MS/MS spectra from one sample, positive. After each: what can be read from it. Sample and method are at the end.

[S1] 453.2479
Masse 55.0551 Int. 14 <C4H7+>
Masse 67.0551 Int. 22 <C5H7+>
Masse 69.0707 Int. 14 <C5H9+>
Masse 79.0549 Int. 15 <C6H7+>
Masse 81.0342 Int. 14 <C5H5O+>
Masse 81.0705 Int. 16 <C6H9+>
Masse 91.0549 Int. 11 <C7H7+>
Masse 93.0705 Int. 14 <C7H9+>
Masse 223.1326 Int. 11 <C13H19O3+>
Masse 291.1954 Int. 100 <C18H27O3+>
Annotation: Ion formula C24H37O8+; adduct and structure open. Confidence 1.00. CE 27.5.

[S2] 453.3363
Masse 67.0551 Int. 34 <C5H7+>
Masse 69.0707 Int. 31 <C5H9+>
Masse 81.0706 Int. 47 <C6H9+>
Masse 95.0861 Int. 40 <C7H11+>
Masse 107.0859 Int. 26 <C8H11+>
Masse 109.1015 Int. 33 <C8H13+>
Masse 121.1015 Int. 33 <C9H13+>
Masse 301.1797 Int. 94 <C19H25O3+>
Masse 435.3271 Int. 44 <C30H43O2+ (H2O lost)>
Masse 453.3372 Int. 100 <precursor>
Annotation: Ion formula C30H45O3+; adduct and structure open. Confidence 1.00. CE 27.5.

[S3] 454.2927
Masse 57.0708 Int. 19 <C4H9+>
Masse 62.0609 Int. 26 <C2H8NO+>
Masse 67.0550 Int. 7 <C5H7+>
Masse 71.0863 Int. 15 <C5H11+>
Masse 81.0704 Int. 8 <C6H9+>
Masse 85.1018 Int. 7 <C6H13+>
Masse 95.0860 Int. 11 <C7H11+>
Masse 155.0103 Int. 7 <C3H8O5P+>
Masse 282.2790 Int. 15 <C18H36NO+>
Masse 313.2736 Int. 100 <C19H37O3+>
Annotation: LPE 16:0, C21H44NO7P, [M+H]+; lysophosphatidylethanolamine by its class-specific fragments. CE 27.5.

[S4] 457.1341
Masse 247.0601 Int. 100 <C13H11O5+>
Masse 259.0601 Int. 70 <C14H11O5+>
Masse 289.0705 Int. 35 <C15H13O6+>
Masse 301.0704 Int. 94
Masse 313.0697 Int. 86
Masse 325.0921 Int. 61 <C15H17O8+>
Masse 343.0811 Int. 60 <C18H15O7+>
Masse 361.0916 Int. 44 <C18H17O8+ (C2H8O4 lost)>
Masse 379.1024 Int. 42 <C18H19O9+ (C2H6O3 lost)>
Masse 391.1021 Int. 37 <C19H19O9+ (CH6O3 lost)>
Annotation: Ion formula C20H25O12+; adduct and structure open. Confidence 0.99. CE 27.5.

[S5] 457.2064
Masse 69.0342 Int. 95 <C4H5O+>
Masse 83.0498 Int. 67 <C5H7O+>
Masse 85.0290 Int. 100 <C4H5O2+>
Masse 95.0860 Int. 65 <C7H11+>
Masse 107.0859 Int. 97 <C8H11+>
Masse 121.1013 Int. 83 <C9H13+>
Masse 127.0390 Int. 96 <C6H7O3+>
Masse 135.1169 Int. 96 <C10H15+>
Masse 191.1428 Int. 83 <C13H19O+>
Masse 209.1534 Int. 64 <C13H21O2+>
Annotation: Ion C22H33O10+, likely [M+H]+ of C22H32O10; structure open. Confidence 0.88. CE 27.5.
Possible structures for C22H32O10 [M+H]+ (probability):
  CC1=CC(=O)CC(C)(C)C1C=CC(C)OC1OC(COC(=O)CC(=O)O)C(O)C(O)C1O (in silico): 11%
  something else: 89%

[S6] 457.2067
Masse 69.0343 Int. 16 <C4H5O+>
Masse 81.0341 Int. 15 <C5H5O+>
Masse 85.0290 Int. 19 <C4H5O2+>
Masse 121.1014 Int. 12 <C9H13+>
Masse 127.0391 Int. 14 <C6H7O3+>
Masse 137.0961 Int. 12 <C9H13O+>
Masse 149.0963 Int. 12 <C10H13O+>
Masse 151.1118 Int. 41 <C10H15O+>
Masse 165.1275 Int. 38 <C11H17O+>
Masse 209.1536 Int. 100 <C13H21O2+>
Annotation: Ion C22H33O10+, likely [M+H]+ of C22H32O10; structure open. Confidence 0.93. CE 27.5.
Possible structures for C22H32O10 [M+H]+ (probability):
  CC1=CC(=O)CC(C)(C)C1C=CC(C)OC1OC(COC(=O)CC(=O)O)C(O)C(O)C1O (in silico): 15%
  something else: 85%

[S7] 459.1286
Masse 207.0288 Int. 19 <C10H7O5+>
Masse 219.0288 Int. 65 <C11H7O5+>
Masse 225.0394 Int. 18 <C10H9O6+>
Masse 233.0446 Int. 24 <C12H9O5+>
Masse 261.0395 Int. 100 <C13H9O6+>
Masse 303.0498 Int. 32 <C15H11O7+>
Masse 321.0606 Int. 16 <C15H13O8+>
Masse 327.0863 Int. 22 <C18H15O6+>
Masse 339.0787 Int. 25
Masse 393.0965 Int. 15 <C22H17O7+ (CH6O3 lost)>
Annotation: Ion formula C23H23O10+; adduct and structure open. Confidence 0.99. CE 27.5.

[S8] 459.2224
Masse 55.0551 Int. 28 <C4H7+>
Masse 69.0343 Int. 19 <C4H5O+>
Masse 81.0707 Int. 22 <C6H9+>
Masse 83.0498 Int. 100 <C5H7O+>
Masse 85.0290 Int. 25 <C4H5O2+>
Masse 95.0861 Int. 21 <C7H11+>
Masse 109.1017 Int. 29 <C8H13+>
Masse 135.1169 Int. 23 <C10H15+>
Masse 137.0961 Int. 48 <C9H13O+>
Masse 193.1588 Int. 64 <C13H21O+>
Annotation: Ion C22H35O10+, likely [M+H]+ of C22H34O10; structure open. Confidence 0.96. CE 27.5.

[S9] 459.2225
Masse 67.0551 Int. 35 <C5H7+>
Masse 69.0343 Int. 47 <C4H5O+>
Masse 81.0342 Int. 48 <C5H5O+>
Masse 85.0291 Int. 100 <C4H5O2+>
Masse 87.0084 Int. 32 <C3H3O3+>
Masse 95.0861 Int. 39 <C7H11+>
Masse 105.0187 Int. 33 <C3H5O4+>
Masse 109.0289 Int. 40 <C6H5O2+>
Masse 127.0392 Int. 69 <C6H7O3+>
Masse 193.1587 Int. 39 <C13H21O+>
Annotation: Ion formula C22H35O10+; adduct and structure open. Confidence 0.99. CE 27.5.

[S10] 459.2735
Masse 55.0551 Int. 52 <C4H7+>
Masse 67.0550 Int. 39 <C5H7+>
Masse 79.0549 Int. 40 <C6H7+>
Masse 91.0548 Int. 42 <C7H7+>
Masse 97.1017 Int. 38 <C7H13+>
Masse 117.0702 Int. 43 <C9H9+>
Masse 131.0856 Int. 34 <C10H11+>
Masse 215.1432 Int. 63 <C15H19O+>
Masse 441.2634 Int. 35 <C27H37O5+ (H2O lost)>
Masse 459.2725 Int. 100 <precursor>
Annotation: Ion formula C27H39O6+; adduct and structure open. Confidence 0.95. CE 27.5.

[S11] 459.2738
Masse 55.0551 Int. 68 <C4H7+>
Masse 67.0551 Int. 65 <C5H7+>
Masse 79.0549 Int. 69 <C6H7+>
Masse 91.0548 Int. 56 <C7H7+>
Masse 97.1018 Int. 51 <C7H13+>
Masse 117.0702 Int. 64 <C9H9+>
Masse 131.0856 Int. 51 <C10H11+>
Masse 215.1431 Int. 100 <C15H19O+>
Masse 367.2267 Int. 52 <C24H31O3+ (C3H8O3 lost)>
Masse 459.2743 Int. 79 <precursor>
Annotation: Ion formula C27H39O6+; adduct and structure open. Confidence 0.95. CE 27.5.

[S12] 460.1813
Masse 69.0343 Int. 31 <C4H5O+>
Masse 81.0342 Int. 30 <C5H5O+>
Masse 85.0290 Int. 81 <C4H5O2+>
Masse 87.0083 Int. 34 <C3H3O3+>
Masse 97.0289 Int. 32 <C5H5O2+>
Masse 109.0287 Int. 33 <C6H5O2+>
Masse 127.0391 Int. 55 <C6H7O3+>
Masse 145.0495 Int. 28 <C6H9O4+>
Masse 154.0625 Int. 35 <C8H10O3+•>
Masse 195.1017 Int. 100 <C11H15O3+>
Annotation: Ion C20H30NO11+, likely [M+NH4]+ of C20H26O11; structure open. Confidence 1.00. CE 27.5.
Possible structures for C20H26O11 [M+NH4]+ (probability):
  C=CCc1cc(OC)c(OC2OC(COC(=O)CC(=O)O)C(O)C(O)C2O)c(OC)c1 (in silico): 11%
  something else: 89%

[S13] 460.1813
Masse 69.0343 Int. 25 <C4H5O+>
Masse 81.0342 Int. 27 <C5H5O+>
Masse 85.0291 Int. 72 <C4H5O2+>
Masse 87.0083 Int. 28 <C3H3O3+>
Masse 97.0289 Int. 26 <C5H5O2+>
Masse 107.0496 Int. 35 <C7H7O+>
Masse 109.0288 Int. 29 <C6H5O2+>
Masse 127.0392 Int. 51 <C6H7O3+>
Masse 163.0754 Int. 35 <C10H11O2+>
Masse 195.1017 Int. 100 <C11H15O3+>
Annotation: Ion C20H30NO11+, likely [M+NH4]+ of C20H26O11; structure open. Confidence 0.99. CE 27.5.
Possible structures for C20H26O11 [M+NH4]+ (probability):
  C=CCc1cc(OC)c(OC2OC(COC(=O)CC(=O)O)C(O)C(O)C2O)c(OC)c1 (in silico): 11%
  something else: 89%

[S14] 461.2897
Masse 67.0551 Int. 92 <C5H7+>
Masse 79.0549 Int. 75 <C6H7+>
Masse 81.0706 Int. 83 <C6H9+>
Masse 91.0548 Int. 100 <C7H7+>
Masse 93.0704 Int. 69 <C7H9+>
Masse 105.0703 Int. 74 <C8H9+>
Masse 131.0857 Int. 71 <C10H11+>
Masse 369.2424 Int. 86 <C24H33O3+ (C3H8O3 lost)>
Masse 443.2796 Int. 71 <C27H39O5+ (H2O lost)>
Masse 461.2899 Int. 68 <precursor>
Annotation: Ion formula C27H41O6+; adduct and structure open. Confidence 0.97. CE 27.5.

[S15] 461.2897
Masse 67.0551 Int. 71 <C5H7+>
Masse 79.0549 Int. 61 <C6H7+>
Masse 81.0706 Int. 62 <C6H9+>
Masse 91.0548 Int. 62 <C7H7+>
Masse 93.0704 Int. 47 <C7H9+>
Masse 95.0497 Int. 42 <C6H7O+>
Masse 105.0703 Int. 52 <C8H9+>
Masse 369.2421 Int. 55 <C24H33O3+ (C3H8O3 lost)>
Masse 443.2793 Int. 56 <C27H39O5+ (H2O lost)>
Masse 461.2899 Int. 100 <precursor>
Annotation: Ion formula C27H41O6+; adduct and structure open. Confidence 0.97. CE 27.5.

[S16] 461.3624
Masse 55.0551 Int. 13 <C4H7+>
Masse 67.0549 Int. 11 <C5H7+>
Masse 69.0707 Int. 24 <C5H9+>
Masse 81.0706 Int. 27 <C6H9+>
Masse 83.0862 Int. 13 <C6H11+>
Masse 95.0860 Int. 20 <C7H11+>
Masse 109.1015 Int. 14 <C8H13+>
Masse 137.0960 Int. 11 <C9H13O+>
Masse 165.0911 Int. 100 <C10H13O2+>
Masse 443.3538 Int. 11 <C29H47O3+ (H2O lost)>
Annotation: Ion formula C29H49O4+; adduct and structure open. Confidence 1.00. CE 27.5.

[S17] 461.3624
Masse 55.0551 Int. 3
Masse 67.0550 Int. 7 <C5H7+>
Masse 81.0705 Int. 9 <C6H9+>
Masse 95.0860 Int. 5 <C7H11+>
Masse 109.1015 Int. 6 <C8H13+>
Masse 119.0859 Int. 3
Masse 137.0961 Int. 10 <C9H13O+>
Masse 149.0962 Int. 5 <C10H13O+>
Masse 165.0911 Int. 100 <C10H13O2+>
Masse 205.1225 Int. 5 <C13H17O2+>
Annotation: Ion formula C29H49O4+; adduct and structure open. Likely class: Prenol lipids. Confidence 1.00. CE 27.5.

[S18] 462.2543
Masse 69.0343 Int. 3
Masse 85.0291 Int. 8 <C4H5O2+>
Masse 89.0603 Int. 100 <C4H9O2+>
Masse 97.0289 Int. 3
Masse 107.0708 Int. 4 <C4H11O3+>
Masse 133.0860 Int. 56 <C6H13O3+>
Masse 177.1124 Int. 21 <C8H17O4+>
Masse 195.1233 Int. 5 <C8H19O5+>
Masse 239.1490 Int. 4 <C10H23O6+>
Masse 283.1752 Int. 96 <C12H27O7+>
Annotation: Ion C18H40NO12+, likely [M+NH4]+ of C18H36O12; structure open. Confidence 0.98. CE 27.5.
Possible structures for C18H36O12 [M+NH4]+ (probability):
  OCCOCCOCCOCCOCCOCCOC1OC(CO)C(O)C(O)C1O (in silico): 20%
  something else: 80%

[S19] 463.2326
Masse 81.0706 Int. 9 <C6H9+>
Masse 85.0290 Int. 21 <C4H5O2+>
Masse 93.0704 Int. 18 <C7H9+>
Masse 105.0703 Int. 22 <C8H9+>
Masse 107.0495 Int. 100 <C7H7O+>
Masse 133.0649 Int. 70 <C9H9O+>
Masse 133.1013 Int. 17 <C10H13+>
Masse 151.1118 Int. 44 <C10H15O+>
Masse 283.1693 Int. 34 <C19H23O2+>
Masse 301.1797 Int. 21 <C19H25O3+>
Annotation: Ion formula C25H35O8+; adduct and structure open. Confidence 0.99. CE 27.5.

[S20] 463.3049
Masse 67.0550 Int. 93 <C5H7+>
Masse 79.0549 Int. 79 <C6H7+>
Masse 81.0705 Int. 100 <C6H9+>
Masse 91.0548 Int. 82 <C7H7+>
Masse 93.0704 Int. 89 <C7H9+>
Masse 105.0703 Int. 67 <C8H9+>
Masse 131.0857 Int. 59 <C10H11+>
Masse 371.2578 Int. 54 <C24H35O3+ (C3H8O3 lost)>
Masse 445.2943 Int. 60
Masse 463.3049 Int. 66 <precursor>
Annotation: Ion formula C27H43O6+; adduct and structure open. Confidence 0.93. CE 27.5.

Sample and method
Source given for the study: Artocarpus heterophyllus
Instrument: Q Exactive
Project: Reference metabolome of Artocarpus heterophyllus, several tissues, redundant spectra removed
